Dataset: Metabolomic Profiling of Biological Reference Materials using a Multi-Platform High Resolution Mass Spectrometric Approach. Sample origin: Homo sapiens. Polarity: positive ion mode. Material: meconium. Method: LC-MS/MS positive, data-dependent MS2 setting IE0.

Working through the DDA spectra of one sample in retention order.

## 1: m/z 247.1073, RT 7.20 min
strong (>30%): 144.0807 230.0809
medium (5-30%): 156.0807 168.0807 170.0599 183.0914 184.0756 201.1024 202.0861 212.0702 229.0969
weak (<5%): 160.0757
Fragment formulas: 230.0809 C13H12NO3+, 229.0969 C13H13N2O2+, 144.0807 C10H10N+. Ion formula C13H15N2O3+; adduct and structure open. Confidence 1.00.

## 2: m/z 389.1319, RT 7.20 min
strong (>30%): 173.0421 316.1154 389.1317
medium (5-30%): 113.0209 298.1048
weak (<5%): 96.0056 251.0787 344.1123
Fragments: 316.1154 C15H19NNaO5+, 298.1048 C15H17NNaO4+, 173.0421 C5H10NaO5+, 113.0209 C3H6NaO3+. Ion C17H22N2NaO7+, likely [M+Na]+ of C17H22N2O7; structure open. Confidence 0.95.
Ranked candidates for C17H22N2O7 [M+Na]+: 49% O=C(O)C1Cc2c([nH]c3ccccc23)C(C(O)C(O)C(O)C(O)CO)N1; 15% Tryptophan 2-C-mannoside, NC(Cc1c(C2OC(CO)C(O)C(O)C2O)[nH]c2ccccc12)C(=O)O; 4% CCC(O)C(O)(O)C(O)(O)C1NC(C(=O)O)Cc2c1[nH]c1ccccc21; 32% something else

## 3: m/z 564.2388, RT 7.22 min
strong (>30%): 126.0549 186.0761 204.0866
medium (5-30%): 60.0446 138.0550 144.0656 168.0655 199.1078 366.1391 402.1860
Fragments: 204.0866 C8H14NO5+, 186.0761 C8H12NO4+, 168.0655 C8H10NO3+, 144.0656 C6H10NO3+, 138.0550 C7H8NO2+, 126.0549 C6H8NO2+. Ion C23H38N3O13+, likely [M+H]+ of C23H37N3O13; structure open. Class: Organooxygen compounds. Confidence 0.94.

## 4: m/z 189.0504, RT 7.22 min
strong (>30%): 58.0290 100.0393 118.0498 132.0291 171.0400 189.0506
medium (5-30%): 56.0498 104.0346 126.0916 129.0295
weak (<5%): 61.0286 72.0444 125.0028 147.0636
Ion formula C6H9N2O5+; adduct and structure open. Confidence 1.00.

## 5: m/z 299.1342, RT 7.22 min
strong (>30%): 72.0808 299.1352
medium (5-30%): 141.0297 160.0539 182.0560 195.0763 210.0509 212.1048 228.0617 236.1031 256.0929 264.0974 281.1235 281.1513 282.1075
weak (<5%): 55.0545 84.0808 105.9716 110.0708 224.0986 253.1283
Ion formula probably C12H19N4O5+. Confidence 0.79.

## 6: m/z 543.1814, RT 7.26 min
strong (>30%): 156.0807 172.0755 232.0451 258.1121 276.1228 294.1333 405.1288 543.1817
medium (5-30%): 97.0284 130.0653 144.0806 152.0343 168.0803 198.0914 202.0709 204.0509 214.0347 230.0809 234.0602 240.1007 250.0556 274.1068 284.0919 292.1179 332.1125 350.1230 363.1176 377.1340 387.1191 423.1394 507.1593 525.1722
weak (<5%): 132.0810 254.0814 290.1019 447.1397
Formula only (level 4): C23H30N2O13, [M+H]+.

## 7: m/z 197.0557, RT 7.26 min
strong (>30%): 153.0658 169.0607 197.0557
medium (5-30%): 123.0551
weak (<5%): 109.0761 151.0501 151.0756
Ion C8H9N2O4+, likely [M+H]+ of C8H8N2O4; structure open. Confidence 0.90.

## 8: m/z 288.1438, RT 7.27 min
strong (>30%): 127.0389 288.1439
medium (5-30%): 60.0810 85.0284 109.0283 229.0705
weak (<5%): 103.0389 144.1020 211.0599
Ion formula C13H22NO6+; adduct and structure open. Class: Fatty Acyls. Confidence 1.00.

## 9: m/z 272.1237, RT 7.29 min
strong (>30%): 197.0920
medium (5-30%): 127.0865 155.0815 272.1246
Ion C11H18N3O5+, likely [M+H]+ of C11H17N3O5; structure open. Class: Carboxylic acids and derivatives. Confidence 0.97.

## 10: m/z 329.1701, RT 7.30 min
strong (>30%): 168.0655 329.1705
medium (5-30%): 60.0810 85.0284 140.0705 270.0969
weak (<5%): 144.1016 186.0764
Ion C15H25N2O6+, likely [M+H]+ of C15H24N2O6; structure open. Confidence 0.84.

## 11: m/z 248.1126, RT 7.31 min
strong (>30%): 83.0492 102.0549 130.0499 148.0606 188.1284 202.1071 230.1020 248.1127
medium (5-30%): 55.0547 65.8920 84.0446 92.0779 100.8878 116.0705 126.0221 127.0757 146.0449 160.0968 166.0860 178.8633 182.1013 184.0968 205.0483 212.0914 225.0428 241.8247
Ion C10H18NO6+, likely [M+H]+ of C10H17NO6; structure open. Class: Carboxylic acids and derivatives. Confidence 0.97.
Ranked candidates for C10H17NO6 [M+H]+: 18% 2-[(3-hydroxy-3-methylbutanoyl)amino]pentanedioic acid, CC(C)(O)CC(=O)NC(CCC(=O)O)C(=O)O; 7% CC(O)CCC(=O)NC(CCC(=O)O)C(=O)O (in silico); 3% 3-hydroxypentanoyl glutamic acid, CCC(O)CC(=O)NC(CCC(=O)O)C(=O)O (in silico); 72% something else

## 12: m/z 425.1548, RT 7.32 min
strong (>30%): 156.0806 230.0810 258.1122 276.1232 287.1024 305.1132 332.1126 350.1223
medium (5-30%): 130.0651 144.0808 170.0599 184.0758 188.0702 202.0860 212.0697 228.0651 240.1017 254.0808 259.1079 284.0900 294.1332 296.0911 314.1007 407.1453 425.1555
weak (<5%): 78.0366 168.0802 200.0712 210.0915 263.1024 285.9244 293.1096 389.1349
Assigned ions: 332.1126 C17H18NO6+, 230.0810 C13H12NO3+. Ion C19H25N2O9+, likely [M+H]+ of C19H24N2O9; structure open. Confidence 0.99.
Ranked candidates for C19H24N2O9 [M+H]+: 14% O=C(O)CNC(Cc1c(C2OC(CO)C(O)C(O)C2O)[nH]c2ccccc12)C(=O)O (in silico); 86% something else

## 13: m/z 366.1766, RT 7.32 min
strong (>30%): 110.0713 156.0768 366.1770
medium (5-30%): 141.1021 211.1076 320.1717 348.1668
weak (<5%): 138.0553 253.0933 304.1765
Ion C16H24N5O5+, likely [M+H]+ of C16H23N5O5; structure open. Class: Carboxylic acids and derivatives. Confidence 0.95.

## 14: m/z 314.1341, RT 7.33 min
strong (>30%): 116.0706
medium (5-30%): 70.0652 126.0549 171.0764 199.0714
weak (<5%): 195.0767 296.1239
Ion C13H20N3O6+, likely [M+H]+ of C13H19N3O6; structure open. Confidence 0.97.
Ranked candidates: 19% O=C1CCC(C(=O)NC(CO)C(=O)N2CCCC2C(=O)O)N1 as [M+H]+ (in silico); 4% Glu-Ser-Pro, NC(CCC(=O)O)C(=O)NC(CO)C(=O)N1CCCC1C(=O)O as [M+H-H2O]+; 77% something else

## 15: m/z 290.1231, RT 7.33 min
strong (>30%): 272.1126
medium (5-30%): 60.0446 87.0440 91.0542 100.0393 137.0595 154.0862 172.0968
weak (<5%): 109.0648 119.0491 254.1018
Peaks explained: 272.1126 C12H18NO6+, 154.0862 C8H12NO2+, 100.0393 C4H6NO2+, 91.0542 C7H7+. Ion C12H20NO7+, likely [M+H]+ of C12H19NO7; structure open. Confidence 0.96.

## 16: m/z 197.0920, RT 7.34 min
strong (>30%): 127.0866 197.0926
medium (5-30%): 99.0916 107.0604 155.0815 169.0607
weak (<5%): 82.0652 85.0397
Ion formula C9H13N2O3+; adduct and structure open. Confidence 1.00.

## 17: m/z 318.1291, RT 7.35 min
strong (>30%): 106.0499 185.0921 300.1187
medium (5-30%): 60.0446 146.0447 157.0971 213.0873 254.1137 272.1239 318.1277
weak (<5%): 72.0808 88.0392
Peaks explained: 300.1187 C12H18N3O6+, 185.0921 C8H13N2O3+, 106.0499 C3H8NO3+, 60.0446 C2H6NO+. Ion C12H20N3O7+, likely [M+H]+ of C12H19N3O7; structure open. Class: Carboxylic acids and derivatives. Confidence 0.96.

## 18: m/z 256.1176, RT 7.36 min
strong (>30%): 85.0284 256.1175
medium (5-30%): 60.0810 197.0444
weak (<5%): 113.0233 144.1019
Ion formula C12H18NO5+; adduct and structure open. Confidence 0.99.
